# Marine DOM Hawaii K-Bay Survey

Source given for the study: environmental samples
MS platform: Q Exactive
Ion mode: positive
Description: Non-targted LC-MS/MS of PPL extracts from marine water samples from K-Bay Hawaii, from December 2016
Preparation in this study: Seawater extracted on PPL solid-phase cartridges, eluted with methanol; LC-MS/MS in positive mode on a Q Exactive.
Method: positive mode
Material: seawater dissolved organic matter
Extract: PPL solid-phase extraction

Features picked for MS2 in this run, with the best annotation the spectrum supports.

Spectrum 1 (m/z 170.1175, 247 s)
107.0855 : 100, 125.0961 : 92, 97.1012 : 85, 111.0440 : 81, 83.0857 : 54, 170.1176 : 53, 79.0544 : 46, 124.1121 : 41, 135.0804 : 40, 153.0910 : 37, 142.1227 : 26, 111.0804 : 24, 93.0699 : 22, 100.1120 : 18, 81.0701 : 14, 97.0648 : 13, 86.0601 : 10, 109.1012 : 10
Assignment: The ion is C9H16NO2+. Estimated probability 1.00.
Assigned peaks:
- 79.0544 C6H7+ loss of C3H9NO2
- 81.0701 C6H9+ loss of C3H7NO2
- 83.0857 C6H11+ loss of C3H5NO2
- 86.0601 C4H8NO+ loss of C5H8O
- 93.0699 C7H9+ loss of C2H7NO2
- 97.0648 C6H9O+ loss of C3H7NO
- 97.1012 C7H13+ loss of C2H3NO2
- 100.1120 C6H14N+ loss of C3H2O2
- 107.0855 C8H11+ loss of CH5NO2
- 109.1012 C8H13+ loss of CH3NO2
- 111.0440 C6H7O2+ loss of C3H9N
- 111.0804 C7H11O+ loss of C2H5NO
- 124.1121 C8H14N+ loss of CH2O2
- 125.0961 C8H13O+ loss of CH3NO
- 135.0804 C9H11O+ loss of H2O + NH3
- 142.1227 C8H16NO+ loss of CO
- 153.0910 C9H13O2+ loss of NH3
- 170.1176 precursor

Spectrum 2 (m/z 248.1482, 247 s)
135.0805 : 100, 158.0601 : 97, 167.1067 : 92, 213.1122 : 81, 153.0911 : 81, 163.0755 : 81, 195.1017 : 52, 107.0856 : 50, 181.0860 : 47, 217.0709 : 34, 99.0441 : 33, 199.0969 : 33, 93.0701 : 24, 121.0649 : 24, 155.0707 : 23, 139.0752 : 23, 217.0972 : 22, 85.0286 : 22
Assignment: Ion C11H22NO5+, likely [M+NH4]+ of C11H18O5; structure open. Estimated probability 0.94.
Assigned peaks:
- 85.0286 C4H5O2+
- 93.0701 C7H9+
- 99.0441 C5H7O2+
- 107.0856 C8H11+
- 121.0649 C8H9O+
- 135.0805 C9H11O+
- 139.0752 C8H11O2+
- 153.0911 C9H13O2+ loss of C2H9NO3
- 155.0707 C8H11O3+ loss of C3H11NO2
- 163.0755 C10H11O2+ loss of CH11NO3
- 167.1067 C10H15O2+ loss of CH7NO3
- 181.0860 C10H13O3+ loss of CH9NO2
- 195.1017 C11H15O3+ loss of 2 H2O + NH3
- 199.0969 C10H15O4+ loss of CH7NO
- 213.1122 C11H17O4+ loss of H2O + NH3

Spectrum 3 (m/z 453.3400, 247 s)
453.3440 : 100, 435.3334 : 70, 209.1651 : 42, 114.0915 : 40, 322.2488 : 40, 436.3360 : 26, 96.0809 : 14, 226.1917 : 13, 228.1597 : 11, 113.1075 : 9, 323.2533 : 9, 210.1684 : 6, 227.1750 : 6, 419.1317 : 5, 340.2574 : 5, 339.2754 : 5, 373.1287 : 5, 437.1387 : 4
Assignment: The ion is C24H45N4O4+. Likely class: Lactams. Estimated probability 0.99.
Assigned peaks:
- 96.0809 C6H10N+
- 113.1075 C6H13N2+
- 114.0915 C6H12NO+
- 209.1651 C12H21N2O+
- 226.1917 C12H24N3O+
- 227.1750 C12H23N2O2+
- 228.1597 C12H22NO3+
- 322.2488 C18H32N3O2+
- 339.2754 C18H35N4O2+
- 435.3334 C24H43N4O3+ loss of H2O
- 453.3440 precursor

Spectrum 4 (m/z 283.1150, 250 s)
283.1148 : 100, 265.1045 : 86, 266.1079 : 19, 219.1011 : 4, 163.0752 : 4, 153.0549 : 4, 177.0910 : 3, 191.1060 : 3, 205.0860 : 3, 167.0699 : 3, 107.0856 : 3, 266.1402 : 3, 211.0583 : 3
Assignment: The ion is C12H20NaO6+. Estimated probability 0.91.
Assigned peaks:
- 153.0549 C8H9O3+
- 163.0752 C10H11O2+
- 177.0910 C11H13O2+
- 265.1045 C12H18NaO5+ loss of H2O
- 283.1148 precursor

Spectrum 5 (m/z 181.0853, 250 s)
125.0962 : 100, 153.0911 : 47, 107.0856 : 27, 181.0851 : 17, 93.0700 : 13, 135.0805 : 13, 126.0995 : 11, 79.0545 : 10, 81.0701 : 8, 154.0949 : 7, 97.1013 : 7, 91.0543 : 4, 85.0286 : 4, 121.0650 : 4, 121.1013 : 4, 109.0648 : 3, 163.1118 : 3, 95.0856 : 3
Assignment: The ion is C10H13O3+. Estimated probability 1.00. Possibly an in-source product of 2.
Assigned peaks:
- 79.0545 C6H7+
- 81.0701 C6H9+
- 85.0286 C4H5O2+ loss of C6H8O
- 91.0543 C7H7+ loss of C3H6O3
- 93.0700 C7H9+ loss of C3H4O3
- 97.1013 C7H13+ loss of C3O3
- 107.0856 C8H11+ loss of C2H2O3
- 125.0962 C8H13O+ loss of C2O2
- 135.0805 C9H11O+ loss of CH2O2
- 153.0911 C9H13O2+ loss of CO
- 181.0851 precursor

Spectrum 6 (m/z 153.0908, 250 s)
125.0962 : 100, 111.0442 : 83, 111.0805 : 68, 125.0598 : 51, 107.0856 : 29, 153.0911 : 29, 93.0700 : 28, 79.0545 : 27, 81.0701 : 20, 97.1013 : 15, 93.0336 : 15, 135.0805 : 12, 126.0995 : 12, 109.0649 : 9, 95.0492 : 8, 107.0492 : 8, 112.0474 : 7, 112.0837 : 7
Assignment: The ion is C9H13O2+. Estimated probability 1.00. May be an in-source fragment of 1.
Assigned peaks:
- 79.0545 C6H7+ loss of C3H6O2
- 81.0701 C6H9+ loss of C3H4O2
- 93.0336 C6H5O+ loss of C3H8O
- 93.0700 C7H9+ loss of C2H4O2
- 95.0492 C6H7O+ loss of C3H6O
- 97.1013 C7H13+ loss of C2O2
- 107.0492 C7H7O+ loss of C2H6O
- 107.0856 C8H11+ loss of CH2O2
- 109.0649 C7H9O+ loss of C2H4O
- 111.0442 C6H7O2+ loss of C3H6
- 111.0805 C7H11O+ loss of C2H2O
- 125.0598 C7H9O2+ loss of C2H4
- 125.0962 C8H13O+ loss of CO
- 135.0805 C9H11O+ loss of H2O
- 153.0911 precursor

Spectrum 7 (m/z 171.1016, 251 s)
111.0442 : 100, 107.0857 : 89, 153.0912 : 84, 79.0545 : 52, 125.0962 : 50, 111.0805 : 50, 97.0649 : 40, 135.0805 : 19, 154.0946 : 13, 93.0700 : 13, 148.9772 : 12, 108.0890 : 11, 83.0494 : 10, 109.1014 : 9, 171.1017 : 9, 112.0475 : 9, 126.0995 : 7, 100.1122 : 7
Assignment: The ion is C9H15O3+. Estimated probability 1.00.
Assigned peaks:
- 79.0545 C6H7+ loss of C3H8O3
- 83.0494 C5H7O+ loss of C4H8O2
- 93.0700 C7H9+ loss of C2H6O3
- 97.0649 C6H9O+ loss of C3H6O2
- 107.0857 C8H11+ loss of CH2O2 + H2O
- 109.1014 C8H13+ loss of CH2O3
- 111.0442 C6H7O2+ loss of C3H8O
- 111.0805 C7H11O+ loss of C2H4O2
- 125.0962 C8H13O+ loss of CH2O2
- 135.0805 C9H11O+ loss of 2 H2O
- 153.0912 C9H13O2+ loss of H2O
- 171.1017 precursor

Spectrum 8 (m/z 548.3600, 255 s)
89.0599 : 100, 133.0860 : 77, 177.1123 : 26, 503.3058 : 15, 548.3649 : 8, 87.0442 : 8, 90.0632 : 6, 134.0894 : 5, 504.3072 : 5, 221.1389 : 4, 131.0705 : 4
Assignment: Ion C24H54NO12+, likely [M+NH4]+ of C24H50O12; structure open. Likely class: Organooxygen compounds. Estimated probability 0.94.
Assigned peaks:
- 87.0442 C4H7O2+
- 89.0599 C4H9O2+
- 133.0860 C6H13O3+
- 177.1123 C8H17O4+
- 221.1389 C10H21O5+
- 503.3058 C22H47O12+ loss of C2H7N
- 548.3649 precursor
Candidates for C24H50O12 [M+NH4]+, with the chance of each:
- CCOCCOCCOCCOCCOCCOCCOCCOCCOCCOCCOCCO (in silico): 8%
- OCCOCCOCCOCCOCCCCOCCOCCOCCOCCOCCOCCO (in silico): 3%
- something else: 89%

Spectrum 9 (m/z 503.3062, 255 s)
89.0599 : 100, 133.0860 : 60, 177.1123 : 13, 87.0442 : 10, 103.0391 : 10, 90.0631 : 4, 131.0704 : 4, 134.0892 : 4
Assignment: Putatively undecaethylene glycol (C22H46O12, [M+H]+): OCCOCCOCCOCCOCCOCCOCCOCCOCCOCCOCCO. (Organooxygen compounds).
Assigned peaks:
- 87.0442 C4H7O2+
- 89.0599 C4H9O2+ (piece *CCOCCO)
- 131.0704 C6H11O3+
- 133.0860 C6H13O3+ (piece *CCOCCOCCO)
- 177.1123 C8H17O4+ (piece *CCOCCOCCOCCO)

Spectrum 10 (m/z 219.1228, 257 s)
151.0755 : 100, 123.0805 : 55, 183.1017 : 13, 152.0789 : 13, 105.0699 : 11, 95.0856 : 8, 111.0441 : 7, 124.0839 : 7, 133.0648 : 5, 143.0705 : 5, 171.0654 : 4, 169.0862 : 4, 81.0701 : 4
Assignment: Ion C10H19O5+, likely [M+H]+ of C10H18O5; structure open. Likely class: Hydroxy acids and derivatives. Estimated probability 0.98.
Assigned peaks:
- 95.0856 C7H11+
- 105.0699 C8H9+
- 111.0441 C6H7O2+
- 123.0805 C8H11O+ loss of C2H8O4
- 133.0648 C9H9O+ loss of CH10O4
- 143.0705 C7H11O3+ loss of C3H8O2
- 151.0755 C9H11O2+ loss of CH8O3
- 183.1017 C10H15O3+ loss of 2 H2O

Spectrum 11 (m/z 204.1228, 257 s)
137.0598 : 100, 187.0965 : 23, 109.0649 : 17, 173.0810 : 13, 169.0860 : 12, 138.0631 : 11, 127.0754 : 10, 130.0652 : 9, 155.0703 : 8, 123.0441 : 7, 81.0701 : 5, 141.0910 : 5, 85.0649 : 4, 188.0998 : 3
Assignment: The ion is C9H18NO4+. Estimated probability 1.00.
Assigned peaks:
- 81.0701 C6H9+
- 85.0649 C5H9O+
- 109.0649 C7H9O+ loss of C2H9NO3
- 123.0441 C7H7O2+ loss of C2H11NO2
- 127.0754 C7H11O2+ loss of C2H7NO2
- 137.0598 C8H9O2+ loss of CH9NO2
- 141.0910 C8H13O2+ loss of CH5NO2
- 155.0703 C8H11O3+ loss of CH7NO
- 169.0860 C9H13O3+ loss of H2O + NH3
- 173.0810 C8H13O4+ loss of CH5N
- 187.0965 C9H15O4+ loss of NH3

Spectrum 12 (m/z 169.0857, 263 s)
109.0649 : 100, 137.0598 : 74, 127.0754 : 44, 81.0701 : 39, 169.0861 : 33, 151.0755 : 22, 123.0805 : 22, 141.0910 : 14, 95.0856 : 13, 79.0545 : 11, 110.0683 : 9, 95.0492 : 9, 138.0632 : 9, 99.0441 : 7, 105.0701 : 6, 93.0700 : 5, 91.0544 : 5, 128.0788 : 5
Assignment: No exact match. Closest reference: Vanylglycol, COc1cc(C(O)CO)ccc1O ([M+H-H2O]+ 167.0703), shifted by +2.0157 (+H2). Ion formula C9H13O3+. The link is tentative.
Assigned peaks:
- 79.0545 C6H7+ loss of C3H6O3
- 81.0701 C6H9+ loss of C3H4O3
- 91.0544 C7H7+ loss of C2H6O3
- 93.0700 C7H9+ loss of C2H4O3
- 95.0492 C6H7O+ loss of C3H6O2
- 109.0649 C7H9O+ loss of C2H4O2
- 123.0805 C8H11O+ loss of CH2O2
- 127.0754 C7H11O2+ loss of C2H2O
- 137.0598 C8H9O2+ loss of CH4O
- 151.0755 C9H11O2+ loss of H2O
- 169.0861 precursor

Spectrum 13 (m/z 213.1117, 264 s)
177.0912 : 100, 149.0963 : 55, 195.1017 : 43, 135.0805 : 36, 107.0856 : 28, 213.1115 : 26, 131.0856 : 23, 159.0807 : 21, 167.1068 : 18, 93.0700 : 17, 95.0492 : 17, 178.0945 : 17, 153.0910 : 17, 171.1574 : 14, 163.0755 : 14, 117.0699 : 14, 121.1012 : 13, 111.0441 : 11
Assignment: The ion is C11H17O4+. Estimated probability 1.00.
Assigned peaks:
- 93.0700 C7H9+
- 95.0492 C6H7O+
- 107.0856 C8H11+
- 111.0441 C6H7O2+
- 117.0699 C9H9+ loss of C2H8O4
- 121.1012 C9H13+ loss of C2H4O4
- 131.0856 C10H11+ loss of CH6O4
- 135.0805 C9H11O+ loss of C2H6O3
- 149.0963 C10H13O+ loss of CH2O2 + H2O
- 153.0910 C9H13O2+ loss of C2H4O2
- 159.0807 C11H11O+ loss of 3 H2O
- 163.0755 C10H11O2+ loss of CH6O2
- 167.1068 C10H15O2+ loss of CH2O2
- 177.0912 C11H13O2+ loss of 2 H2O
- 195.1017 C11H15O3+ loss of H2O
- 213.1115 precursor

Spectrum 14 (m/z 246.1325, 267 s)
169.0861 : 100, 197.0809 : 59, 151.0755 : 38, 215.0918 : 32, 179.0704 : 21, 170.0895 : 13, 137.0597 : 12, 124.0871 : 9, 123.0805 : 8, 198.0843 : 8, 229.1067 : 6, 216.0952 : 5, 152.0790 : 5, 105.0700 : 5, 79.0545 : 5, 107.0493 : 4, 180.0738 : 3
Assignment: Ion C11H20NO5+, likely [M+NH4]+ of C11H16O5; structure open. Estimated probability 0.97.
Assigned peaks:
- 79.0545 C6H7+
- 105.0700 C8H9+
- 123.0805 C8H11O+
- 137.0597 C8H9O2+
- 151.0755 C9H11O2+ loss of C2H9NO3
- 169.0861 C9H13O3+ loss of C2H7NO2
- 179.0704 C10H11O3+ loss of CH9NO2
- 197.0809 C10H13O4+ loss of CH7NO
- 215.0918 C10H15O5+ loss of CH5N
- 229.1067 C11H17O5+ loss of NH3

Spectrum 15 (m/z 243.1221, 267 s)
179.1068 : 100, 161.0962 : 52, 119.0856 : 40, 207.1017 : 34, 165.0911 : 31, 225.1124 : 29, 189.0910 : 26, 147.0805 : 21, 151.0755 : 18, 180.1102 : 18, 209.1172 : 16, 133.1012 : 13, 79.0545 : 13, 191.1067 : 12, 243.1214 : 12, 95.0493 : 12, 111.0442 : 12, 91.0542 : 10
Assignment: Ion C12H19O5+, likely [M+H]+ of C12H18O5; structure open. Estimated probability 0.85.
Assigned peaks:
- 79.0545 C6H7+
- 91.0542 C7H7+
- 95.0493 C6H7O+
- 111.0442 C6H7O2+
- 119.0856 C9H11+
- 133.1012 C10H13+
- 147.0805 C10H11O+ loss of C2H8O4
- 151.0755 C9H11O2+ loss of C3H8O3
- 161.0962 C11H13O+ loss of CH6O4
- 165.0911 C10H13O2+ loss of C2H6O3
- 179.1068 C11H15O2+ loss of CH2O2 + H2O
- 189.0910 C12H13O2+ loss of 3 H2O
- 207.1017 C12H15O3+ loss of 2 H2O
- 225.1124 C12H17O4+ loss of H2O
- 243.1214 precursor

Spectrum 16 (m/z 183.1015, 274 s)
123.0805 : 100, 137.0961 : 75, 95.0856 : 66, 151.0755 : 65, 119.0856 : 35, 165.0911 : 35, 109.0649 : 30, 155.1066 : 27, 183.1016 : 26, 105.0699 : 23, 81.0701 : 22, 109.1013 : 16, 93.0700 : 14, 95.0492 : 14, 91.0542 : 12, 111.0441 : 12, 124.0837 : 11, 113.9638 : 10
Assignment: The ion is C10H15O3+. Estimated probability 1.00.
Assigned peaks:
- 81.0701 C6H9+
- 91.0542 C7H7+ loss of C3H8O3
- 93.0700 C7H9+ loss of C3H6O3
- 95.0492 C6H7O+ loss of C4H8O2
- 95.0856 C7H11+ loss of C3H4O3
- 105.0699 C8H9+ loss of C2H6O3
- 109.0649 C7H9O+ loss of C3H6O2
- 109.1013 C8H13+ loss of C2H2O3
- 111.0441 C6H7O2+ loss of C4H8O
- 119.0856 C9H11+ loss of CH2O2 + H2O
- 123.0805 C8H11O+ loss of C2H4O2
- 137.0961 C9H13O+ loss of CH2O2
- 151.0755 C9H11O2+ loss of CH4O
- 155.1066 C9H15O2+ loss of CO
- 165.0911 C10H13O2+ loss of H2O
- 183.1016 precursor

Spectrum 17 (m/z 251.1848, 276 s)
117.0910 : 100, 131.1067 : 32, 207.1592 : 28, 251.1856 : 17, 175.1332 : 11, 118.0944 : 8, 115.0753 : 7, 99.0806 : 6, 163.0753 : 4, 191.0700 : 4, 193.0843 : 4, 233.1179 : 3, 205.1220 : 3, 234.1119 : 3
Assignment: Ion C12H27O5+, likely [M+H]+ of C12H26O5; structure open. Likely class: Organooxygen compounds. Estimated probability 0.94.
Assigned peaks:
- 99.0806 C6H11O+
- 115.0753 C6H11O2+
- 117.0910 C6H13O2+
- 131.1067 C7H15O2+
- 175.1332 C9H19O3+ loss of C3H8O2
- 207.1592 C10H23O4+ loss of C2H4O
- 251.1856 precursor
Candidates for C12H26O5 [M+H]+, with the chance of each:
- Tetrapropylene glycol, CC(O)COC(C)COC(C)COC(C)CO: 16%
- 3-[3-[3-(3-hydroxypropoxy)propoxy]propoxy]propan-1-ol, OCCCOCCCOCCCOCCCO: 7%
- CC(O)COC(C)COCC(C)OCC(C)O: 6%
- CC(O)COCC(C)OC(C)COCC(C)O: 4%
- something else: 67%

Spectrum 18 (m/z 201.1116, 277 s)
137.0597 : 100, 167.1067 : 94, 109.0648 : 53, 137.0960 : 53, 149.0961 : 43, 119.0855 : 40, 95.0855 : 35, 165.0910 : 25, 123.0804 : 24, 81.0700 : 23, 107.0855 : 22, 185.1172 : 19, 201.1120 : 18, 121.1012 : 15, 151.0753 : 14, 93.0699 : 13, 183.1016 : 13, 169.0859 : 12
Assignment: The ion is C10H17O4+. Estimated probability 1.00.
Assigned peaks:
- 81.0700 C6H9+
- 93.0699 C7H9+
- 95.0855 C7H11+
- 107.0855 C8H11+ loss of C2H6O4
- 109.0648 C7H9O+ loss of C3H8O3
- 119.0855 C9H11+ loss of CH6O4
- 121.1012 C9H13+ loss of CH4O4
- 123.0804 C8H11O+ loss of C2H6O3
- 137.0597 C8H9O2+ loss of C2H8O2
- 137.0960 C9H13O+ loss of CH2O2 + H2O
- 151.0753 C9H11O2+ loss of CH6O2
- 165.0910 C10H13O2+ loss of 2 H2O
- 169.0859 C9H13O3+ loss of CH4O
- 183.1016 C10H15O3+ loss of H2O
- 201.1120 precursor

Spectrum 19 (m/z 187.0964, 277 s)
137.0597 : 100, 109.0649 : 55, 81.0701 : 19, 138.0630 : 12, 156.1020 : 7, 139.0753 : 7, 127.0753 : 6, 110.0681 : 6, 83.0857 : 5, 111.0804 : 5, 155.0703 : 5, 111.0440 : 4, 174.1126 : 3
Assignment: The ion is C9H15O4+. Estimated probability 1.00.
Assigned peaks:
- 81.0701 C6H9+
- 83.0857 C6H11+
- 109.0649 C7H9O+ loss of C2H6O3
- 111.0804 C7H11O+ loss of C2H4O3
- 127.0753 C7H11O2+ loss of C2H4O2
- 137.0597 C8H9O2+ loss of CH6O2
- 139.0753 C8H11O2+ loss of CH4O2
- 155.0703 C8H11O3+ loss of CH4O

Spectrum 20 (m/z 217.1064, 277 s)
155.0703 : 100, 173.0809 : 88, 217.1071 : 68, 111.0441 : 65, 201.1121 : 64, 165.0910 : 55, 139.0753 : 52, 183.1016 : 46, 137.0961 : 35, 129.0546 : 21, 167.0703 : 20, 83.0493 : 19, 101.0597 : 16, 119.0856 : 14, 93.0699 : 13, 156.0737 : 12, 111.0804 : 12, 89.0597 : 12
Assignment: Tentative composition C10H17O5+. Likely class: Carboxylic acids and derivatives. Estimated probability 0.66.
Assigned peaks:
- 83.0493 C5H7O+
- 89.0597 C4H9O2+
- 93.0699 C7H9+
- 101.0597 C5H9O2+
- 111.0441 C6H7O2+
- 111.0804 C7H11O+
- 119.0856 C9H11+ loss of CH6O5
- 129.0546 C6H9O3+ loss of C4H8O2
- 137.0961 C9H13O+ loss of CH4O4
- 139.0753 C8H11O2+ loss of C2H6O3
- 155.0703 C8H11O3+ loss of C2H6O2
- 167.0703 C9H11O3+ loss of CH6O2
- 173.0809 C8H13O4+ loss of C2H4O
- 217.1071 precursor

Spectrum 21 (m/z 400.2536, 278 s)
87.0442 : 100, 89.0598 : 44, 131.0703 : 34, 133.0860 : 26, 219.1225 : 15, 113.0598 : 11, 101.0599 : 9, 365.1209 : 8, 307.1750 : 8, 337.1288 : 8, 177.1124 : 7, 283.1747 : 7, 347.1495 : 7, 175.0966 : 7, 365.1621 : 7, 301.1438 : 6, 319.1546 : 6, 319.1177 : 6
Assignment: Ion C17H38NO9+, likely [M+NH4]+ of C17H34O9; structure open. Estimated probability 0.92.
Assigned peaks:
- 87.0442 C4H7O2+
- 89.0598 C4H9O2+
- 101.0599 C5H9O2+
- 113.0598 C6H9O2+
- 131.0703 C6H11O3+
- 133.0860 C6H13O3+
- 175.0966 C8H15O4+
- 177.1124 C8H17O4+
- 219.1225 C10H19O5+
- 283.1747 C12H27O7+
- 307.1750 C14H27O7+ loss of C3H11NO2

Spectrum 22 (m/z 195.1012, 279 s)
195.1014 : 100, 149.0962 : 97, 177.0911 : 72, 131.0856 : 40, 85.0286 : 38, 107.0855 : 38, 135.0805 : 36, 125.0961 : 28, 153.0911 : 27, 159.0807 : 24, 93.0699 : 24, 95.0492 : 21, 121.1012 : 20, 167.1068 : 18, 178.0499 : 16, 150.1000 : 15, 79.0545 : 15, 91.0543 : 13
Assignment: The ion is C11H15O3+. Estimated probability 1.00.
Assigned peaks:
- 79.0545 C6H7+
- 85.0286 C4H5O2+
- 91.0543 C7H7+
- 93.0699 C7H9+
- 95.0492 C6H7O+
- 107.0855 C8H11+ loss of C3H4O3
- 121.1012 C9H13+ loss of C2H2O3
- 125.0961 C8H13O+ loss of C3H2O2
- 131.0856 C10H11+ loss of CH2O2 + H2O
- 135.0805 C9H11O+ loss of C2H4O2
- 149.0962 C10H13O+ loss of CH2O2
- 153.0911 C9H13O2+ loss of C2H2O
- 159.0807 C11H11O+ loss of 2 H2O
- 167.1068 C10H15O2+ loss of CO
- 177.0911 C11H13O2+ loss of H2O
- 195.1014 precursor

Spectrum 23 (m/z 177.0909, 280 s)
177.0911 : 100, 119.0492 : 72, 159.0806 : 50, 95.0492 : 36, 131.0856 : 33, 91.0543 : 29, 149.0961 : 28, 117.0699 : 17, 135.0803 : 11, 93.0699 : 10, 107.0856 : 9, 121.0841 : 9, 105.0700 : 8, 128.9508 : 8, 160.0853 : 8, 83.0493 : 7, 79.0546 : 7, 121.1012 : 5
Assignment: The ion is C11H13O2+. Estimated probability 1.00. May be an in-source fragment of 22.
Assigned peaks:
- 79.0546 C6H7+ loss of C5H6O2
- 83.0493 C5H7O+ loss of C6H6O
- 91.0543 C7H7+ loss of C4H6O2
- 93.0699 C7H9+ loss of C4H4O2
- 95.0492 C6H7O+ loss of C5H6O
- 105.0700 C8H9+ loss of C3H4O2
- 107.0856 C8H11+ loss of C3H2O2
- 117.0699 C9H9+ loss of C2H4O2
- 119.0492 C8H7O+ loss of C3H6O
- 121.1012 C9H13+ loss of C2O2
- 131.0856 C10H11+ loss of CH2O2
- 135.0803 C9H11O+ loss of C2H2O
- 149.0961 C10H13O+ loss of CO
- 159.0806 C11H11O+ loss of H2O
- 177.0911 precursor

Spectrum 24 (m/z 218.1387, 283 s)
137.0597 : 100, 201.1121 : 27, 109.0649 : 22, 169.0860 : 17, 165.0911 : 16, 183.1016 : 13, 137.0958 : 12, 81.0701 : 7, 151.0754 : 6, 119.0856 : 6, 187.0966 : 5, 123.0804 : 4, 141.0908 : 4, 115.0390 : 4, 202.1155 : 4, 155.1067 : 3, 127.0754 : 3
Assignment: The ion is C10H20NO4+. Estimated probability 1.00.
Assigned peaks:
- 81.0701 C6H9+
- 109.0649 C7H9O+
- 119.0856 C9H11+ loss of CH9NO4
- 137.0597 C8H9O2+ loss of C2H11NO2
- 137.0958 C9H13O+ loss of CH7NO3
- 151.0754 C9H11O2+ loss of CH9NO2
- 165.0911 C10H13O2+ loss of 2 H2O + NH3
- 169.0860 C9H13O3+ loss of CH7NO
- 183.1016 C10H15O3+ loss of H2O + NH3
- 187.0966 C9H15O4+ loss of CH5N
- 201.1121 C10H17O4+ loss of NH3

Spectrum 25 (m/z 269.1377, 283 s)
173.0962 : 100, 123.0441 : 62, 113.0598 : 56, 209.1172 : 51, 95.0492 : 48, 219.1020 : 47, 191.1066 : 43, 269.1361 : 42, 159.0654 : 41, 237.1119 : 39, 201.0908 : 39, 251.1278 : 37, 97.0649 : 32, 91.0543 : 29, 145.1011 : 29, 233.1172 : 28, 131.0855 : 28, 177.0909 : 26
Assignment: The ion is C14H21O5+. Estimated probability 0.99.
Assigned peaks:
- 91.0543 C7H7+
- 95.0492 C6H7O+
- 97.0649 C6H9O+
- 113.0598 C6H9O2+
- 123.0441 C7H7O2+
- 131.0855 C10H11+
- 145.1011 C11H13+
- 159.0654 C7H11O4+
- 173.0962 C12H13O+ loss of C2H8O4
- 177.0909 C11H13O2+ loss of C3H8O3
- 191.1066 C12H15O2+ loss of C2H6O3
- 201.0908 C13H13O2+ loss of CH8O3
- 209.1172 C12H17O3+ loss of C2H4O2
- 219.1020 C13H15O3+ loss of CH6O2
- 233.1172 C14H17O3+ loss of 2 H2O
- 237.1119 C13H17O4+ loss of CH4O
- 251.1278 C14H19O4+ loss of H2O
- 269.1361 precursor

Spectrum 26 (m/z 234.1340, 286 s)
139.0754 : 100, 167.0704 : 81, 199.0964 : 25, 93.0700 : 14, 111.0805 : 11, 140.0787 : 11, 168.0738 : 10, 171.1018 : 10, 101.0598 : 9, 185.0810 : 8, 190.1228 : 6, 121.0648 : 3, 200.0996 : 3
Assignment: Ion C10H20NO5+, likely [M+NH4]+ of C10H16O5; structure open. Estimated probability 0.97.
Assigned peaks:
- 93.0700 C7H9+
- 101.0598 C5H9O2+
- 111.0805 C7H11O+
- 139.0754 C8H11O2+ loss of C2H9NO3
- 167.0704 C9H11O3+ loss of CH9NO2
- 171.1018 C9H15O3+ loss of CH5NO2
- 185.0810 C9H13O4+ loss of CH7NO
- 199.0964 C10H15O4+ loss of H2O + NH3

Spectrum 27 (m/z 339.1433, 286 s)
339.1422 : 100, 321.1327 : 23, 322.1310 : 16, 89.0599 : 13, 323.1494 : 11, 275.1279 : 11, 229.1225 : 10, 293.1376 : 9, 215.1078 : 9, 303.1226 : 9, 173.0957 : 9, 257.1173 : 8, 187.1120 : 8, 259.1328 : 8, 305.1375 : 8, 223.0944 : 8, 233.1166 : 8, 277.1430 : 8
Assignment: Ion C17H23O7+, likely [M+H]+ of C17H22O7; structure open. Estimated probability 0.93.
Assigned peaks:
- 89.0599 C4H9O2+
- 173.0957 C12H13O+
- 187.1120 C13H15O+
- 215.1078 C14H15O2+
- 229.1225 C15H17O2+
- 233.1166 C14H17O3+
- 257.1173 C16H17O3+ loss of CH6O4
- 259.1328 C16H19O3+ loss of CH4O4
- 275.1279 C16H19O4+ loss of CH2O2 + H2O
- 277.1430 C16H21O4+ loss of CH2O3
- 293.1376 C16H21O5+ loss of CH2O2
- 303.1226 C17H19O5+ loss of 2 H2O
- 321.1327 C17H21O6+ loss of H2O
- 339.1422 precursor

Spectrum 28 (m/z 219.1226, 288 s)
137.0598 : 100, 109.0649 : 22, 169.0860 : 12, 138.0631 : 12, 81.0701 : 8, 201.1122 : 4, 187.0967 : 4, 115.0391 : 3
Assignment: Ion C10H19O5+, likely [M+H]+ of C10H18O5; structure open. Estimated probability 0.98.
Assigned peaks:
- 81.0701 C6H9+
- 109.0649 C7H9O+
- 137.0598 C8H9O2+ loss of C2H10O3
- 169.0860 C9H13O3+ loss of CH6O2
- 201.1122 C10H17O4+ loss of H2O

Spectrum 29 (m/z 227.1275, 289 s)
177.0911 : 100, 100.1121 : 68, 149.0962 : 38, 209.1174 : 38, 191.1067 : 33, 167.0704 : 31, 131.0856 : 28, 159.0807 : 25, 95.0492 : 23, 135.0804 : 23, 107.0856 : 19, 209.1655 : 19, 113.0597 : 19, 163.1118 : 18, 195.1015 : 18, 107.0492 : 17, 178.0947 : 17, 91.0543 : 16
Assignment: The ion is C12H19O4+. Estimated probability 1.00.
Assigned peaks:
- 91.0543 C7H7+
- 95.0492 C6H7O+
- 107.0492 C7H7O+
- 107.0856 C8H11+
- 113.0597 C6H9O2+
- 131.0856 C10H11+ loss of C2H8O4
- 135.0804 C9H11O+ loss of C3H8O3
- 149.0962 C10H13O+ loss of C2H6O3
- 159.0807 C11H11O+ loss of CH8O3
- 163.1118 C11H15O+ loss of CH2O2 + H2O
- 167.0704 C9H11O3+ loss of C3H8O
- 177.0911 C11H13O2+ loss of CH6O2
- 191.1067 C12H15O2+ loss of 2 H2O
- 195.1015 C11H15O3+ loss of CH4O
- 209.1174 C12H17O3+ loss of H2O
